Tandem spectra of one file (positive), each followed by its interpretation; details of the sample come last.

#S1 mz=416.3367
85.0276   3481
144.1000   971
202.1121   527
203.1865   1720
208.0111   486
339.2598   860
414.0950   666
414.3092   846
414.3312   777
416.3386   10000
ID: [M+H]+ of CAR 16:0;O, C23H45NO5 (rule-based lipid annotation). The places of the oxygens and of any double bond are not determined. It comes off at 342 s.
Peaks: 85.0276 C4H5O2+; 416.3386 C23H46NO5+ (precursor)

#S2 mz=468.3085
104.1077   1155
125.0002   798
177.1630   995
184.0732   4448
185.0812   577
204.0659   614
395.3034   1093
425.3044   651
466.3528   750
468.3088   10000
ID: [M+H]+ of LPC 14:0, C22H46NO7P (rule-based lipid annotation). Branching and the place of the chain on the backbone are not determined. It comes off at 399 s.
Peaks: 125.0002 C2H6O4P+; 177.1630 C13H21+; 184.0732 C5H15NO4P+; 468.3088 C22H47NO7P+ (precursor)

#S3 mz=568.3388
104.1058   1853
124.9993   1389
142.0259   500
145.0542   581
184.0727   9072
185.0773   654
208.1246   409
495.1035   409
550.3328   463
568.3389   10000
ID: LPC 22:6, C30H50NO7P, [M+H]+; lysophosphatidylcholine by its class-specific fragments. The chain is known only by its carbons and double bonds. It comes off at 436 s.
Peaks: 104.1058 C5H14NO+; 124.9993 C2H6O4P+; 142.0259 C2H9NO4P+; 184.0727 C5H15NO4P+; 568.3389 C30H51NO7P+ (precursor)

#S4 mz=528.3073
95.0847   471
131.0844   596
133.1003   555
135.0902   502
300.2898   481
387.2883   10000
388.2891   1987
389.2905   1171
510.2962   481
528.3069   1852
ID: Fragments are those of a lysophosphatidylethanolamine. Mass fits LPE 22:5, C27H46NO7P, as [M+H]+. Double-bond position and branching are not determined. It comes off at 438 s.
Peaks: 95.0847 C7H11+; 131.0844 C10H11+; 133.1003 C10H13+; 387.2883 C25H39O3+; 510.2962 C27H45NO6P+; 528.3069 C27H47NO7P+ (precursor)

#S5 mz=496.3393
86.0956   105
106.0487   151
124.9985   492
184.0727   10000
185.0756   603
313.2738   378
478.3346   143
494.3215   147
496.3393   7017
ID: Ion formula C24H51NO7P+; adduct and structure open. It comes off at 441 s.
Peaks: 124.9985 C2H6O4P+; 184.0727 C5H15NO4P+; 496.3393 C24H51NO7P+ (precursor)

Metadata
Source: Mus musculus
Instrument: maXis
Preparation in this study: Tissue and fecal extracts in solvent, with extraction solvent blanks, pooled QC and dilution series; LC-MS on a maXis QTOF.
Title: CalTech murine model autism study
MassIVE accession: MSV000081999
